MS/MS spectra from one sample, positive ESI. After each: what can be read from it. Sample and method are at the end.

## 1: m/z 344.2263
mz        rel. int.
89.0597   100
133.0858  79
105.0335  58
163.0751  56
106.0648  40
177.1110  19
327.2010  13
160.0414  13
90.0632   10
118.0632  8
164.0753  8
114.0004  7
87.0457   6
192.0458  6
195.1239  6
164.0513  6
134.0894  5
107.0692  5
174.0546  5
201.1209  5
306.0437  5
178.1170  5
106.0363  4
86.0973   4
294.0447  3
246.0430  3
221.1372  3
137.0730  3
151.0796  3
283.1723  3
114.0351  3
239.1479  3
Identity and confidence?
Ion formula C14H34NO8+; adduct and structure open. Class: Organooxygen compounds. Elutes at 2.6 min.
Annotated peaks: 327.2010 C14H31O8+ (loss of NH3); 195.1239 C8H19O5+ (loss of C6H15NO3); 177.1110 C8H17O4+ (loss of C6H17NO4); 163.0751 C10H11O2+ (loss of C4H23NO6); 133.0858 C6H13O3+; 105.0335 C7H5O+; 89.0597 C4H9O2+; 87.0457 C4H7O2+

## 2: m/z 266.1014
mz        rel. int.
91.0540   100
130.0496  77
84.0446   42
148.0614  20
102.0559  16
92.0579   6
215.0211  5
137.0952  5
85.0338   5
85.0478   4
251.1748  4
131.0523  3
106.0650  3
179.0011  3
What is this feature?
C13H15NO5, seen as [M+H]+. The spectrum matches N-Phenylacetylglutamic acid, O=C(O)CCC(NC(=O)Cc1ccccc1)C(=O)O (MSI level 2). Isomers are not excluded. Elutes at 2.7 min.
Annotated peaks: 148.0614 C5H10NO4+ (loss of C8H6O); 130.0496 C5H8NO3+ (loss of C8H8O2); 102.0559 C4H8NO2+ (loss of C9H8O3); 91.0540 C7H7+ benzyl/tropylium; 84.0446 C4H6NO+ (loss of C9H10O4)

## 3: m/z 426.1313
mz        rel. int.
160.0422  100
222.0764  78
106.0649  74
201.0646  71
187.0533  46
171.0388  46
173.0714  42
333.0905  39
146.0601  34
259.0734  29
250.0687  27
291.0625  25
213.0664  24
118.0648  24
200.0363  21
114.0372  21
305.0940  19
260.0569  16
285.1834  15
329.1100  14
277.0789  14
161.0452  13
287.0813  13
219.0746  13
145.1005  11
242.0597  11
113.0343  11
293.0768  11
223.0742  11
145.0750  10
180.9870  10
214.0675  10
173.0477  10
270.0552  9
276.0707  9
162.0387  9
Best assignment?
Ion C18H24N3O7S+, likely [M+H]+ of C18H23N3O7S; structure open. Elutes at 3.0 min.
Candidates for C18H23N3O7S [M+H]+, with the chance of each: CC1(C)SC(C(NC(=O)C(N)c2ccccc2)C(=O)OCC(=O)O)NC1C(=O)O (in silico), p=0.22; other, p=0.78
Annotated peaks: 333.0905 C16H17N2O4S+ (loss of C2H7NO3); 329.1100 C17H17N2O5+ (loss of CH7NO2S); 305.0940 C15H17N2O3S+ (loss of C3H7NO4); 219.0746 C11H11N2O3+; 201.0646 C11H9N2O2+; 200.0363 C8H10NO3S+; 173.0714 C10H9N2O+; 171.0388 C6H7N2O4+; 160.0422 C6H10NO2S+; 146.0601 C9H8NO+; 145.1005 C11H13+; 145.0750 C9H9N2+; 118.0648 C8H8N+; 114.0372 C5H8NS+; 113.0343 C4H5N2O2+; 106.0649 C7H8N+

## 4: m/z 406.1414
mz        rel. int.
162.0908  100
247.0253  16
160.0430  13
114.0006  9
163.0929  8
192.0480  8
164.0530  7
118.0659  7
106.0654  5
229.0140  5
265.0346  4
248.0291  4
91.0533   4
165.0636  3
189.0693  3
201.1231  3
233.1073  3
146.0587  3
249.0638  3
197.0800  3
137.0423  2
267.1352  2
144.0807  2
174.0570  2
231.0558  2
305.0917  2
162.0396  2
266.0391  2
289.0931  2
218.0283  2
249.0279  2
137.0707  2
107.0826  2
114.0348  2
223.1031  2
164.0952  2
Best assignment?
Ion C19H24N3O5S+, likely [M+H]+ of C19H23N3O5S; structure open. Elutes at 3.0 min.
Candidates for C19H23N3O5S [M+H]+, with the chance of each: CCC(=O)NC(C(=O)NC1C(=O)N2C1SC(C)(C)C2C(=O)O)c1ccccc1, p=0.16; Oxetacillin, CC1(C)SC2C(N3C(=O)C(c4ccc(O)cc4)NC3(C)C)C(=O)N2C1C(=O)O, p=0.06; other, p=0.78
Annotated peaks: 192.0480 C10H10NOS+; 164.0530 C9H10NS+; 162.0908 C10H12NO+; 160.0430 C6H10NO2S+; 118.0659 C8H8N+; 114.0006 C4H4NOS+; 106.0654 C7H8N+

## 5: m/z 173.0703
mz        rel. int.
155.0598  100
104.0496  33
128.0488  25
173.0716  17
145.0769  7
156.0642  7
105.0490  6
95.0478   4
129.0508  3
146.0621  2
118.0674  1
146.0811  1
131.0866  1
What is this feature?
Ion C10H9N2O+, likely [M+H]+ of C10H8N2O; structure open. Elutes at 3.0 min.
Annotated peaks: 173.0716 C10H9N2O+ precursor; 155.0598 C10H7N2+ (loss of H2O); 145.0769 C9H9N2+ (loss of CO); 128.0488 C9H6N+ (loss of CH3NO); 104.0496 C7H6N+ (loss of C3H3NO)

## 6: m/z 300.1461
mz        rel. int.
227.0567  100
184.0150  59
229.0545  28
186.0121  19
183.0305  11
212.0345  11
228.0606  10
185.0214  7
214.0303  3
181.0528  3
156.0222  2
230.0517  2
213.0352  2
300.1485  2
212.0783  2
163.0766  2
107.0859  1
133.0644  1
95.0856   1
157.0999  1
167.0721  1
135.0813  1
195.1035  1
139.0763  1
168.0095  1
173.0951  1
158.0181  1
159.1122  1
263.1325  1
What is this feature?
Level 2: Metoclopramide | C14H22ClN3O2 | [M+H]+ | CCN(CC)CCNC(=O)c1cc(Cl)c(N)cc1OC. Elutes at 3.1 min.
Annotated peaks: 300.1485 C14H23ClN3O2+ precursor; 227.0567 C10H12ClN2O2+ (loss of C4H11N); 184.0150 C8H7ClNO2+ (loss of C6H16N2); 183.0305 C8H8ClN2O+ (loss of C6H15NO); 156.0222 C7H7ClNO+ (loss of C7H16N2O)

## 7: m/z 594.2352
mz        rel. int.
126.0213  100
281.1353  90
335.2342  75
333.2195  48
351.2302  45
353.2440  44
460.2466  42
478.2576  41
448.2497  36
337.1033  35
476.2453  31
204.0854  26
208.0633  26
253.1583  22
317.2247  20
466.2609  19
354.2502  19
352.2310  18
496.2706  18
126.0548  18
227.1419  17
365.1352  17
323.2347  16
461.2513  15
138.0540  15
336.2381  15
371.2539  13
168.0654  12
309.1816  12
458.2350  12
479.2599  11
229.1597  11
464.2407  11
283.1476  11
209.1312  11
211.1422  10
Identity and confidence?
Ion formula C26H44NO10S2+; adduct and structure open. Class: Steroids and steroid derivatives. Elutes at 3.2 min.
Annotated peaks: 496.2706 C26H42NO6S+ (loss of H2O4S); 371.2539 C24H35O3+; 353.2440 C24H33O2+; 351.2302 C24H31O2+; 335.2342 C24H31O+; 333.2195 C24H29O+; 323.2347 C23H31O+; 317.2247 C24H29+; 309.1816 C21H25O2+; 253.1583 C18H21O+; 227.1419 C16H19O+; 209.1312 C16H17+; 208.0633 C7H14NO4S+; 168.0654 C8H10NO3+; 138.0540 C7H8NO2+; 126.0548 C6H8NO2+; 126.0213 C2H8NO3S+

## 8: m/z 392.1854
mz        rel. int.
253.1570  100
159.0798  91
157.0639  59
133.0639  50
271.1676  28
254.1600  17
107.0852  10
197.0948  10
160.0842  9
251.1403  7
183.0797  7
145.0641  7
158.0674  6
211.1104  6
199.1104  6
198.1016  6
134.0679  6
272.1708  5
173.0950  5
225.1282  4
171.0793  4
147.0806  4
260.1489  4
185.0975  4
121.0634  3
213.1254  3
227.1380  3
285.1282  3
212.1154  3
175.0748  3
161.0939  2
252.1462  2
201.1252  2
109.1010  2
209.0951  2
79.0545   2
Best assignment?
Ion formula C21H30NO4S+; adduct and structure open. Elutes at 3.4 min.
Annotated peaks: 271.1676 C18H23O2+ (loss of C3H7NO2S); 253.1570 C18H21O+ (loss of C3H9NO3S); 251.1403 C18H19O+ (loss of C3H11NO3S); 211.1104 C15H15O+ (loss of C6H15NO3S); 199.1104 C14H15O+ (loss of C7H15NO3S); 197.0948 C14H13O+ (loss of C7H17NO3S); 183.0797 C13H11O+; 173.0950 C12H13O+; 171.0793 C12H11O+; 159.0798 C11H11O+; 157.0639 C11H9O+; 147.0806 C10H11O+; 145.0641 C10H9O+; 133.0639 C9H9O+; 107.0852 C8H11+

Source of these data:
Species: Homo sapiens
Mass spectrometer: maXis
Preparation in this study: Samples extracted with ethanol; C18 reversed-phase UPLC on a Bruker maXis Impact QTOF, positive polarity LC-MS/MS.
Clinical group: healthy late preterm infant
Method: C18 RP-UPLC maXis Impact positive mode
Material: feces
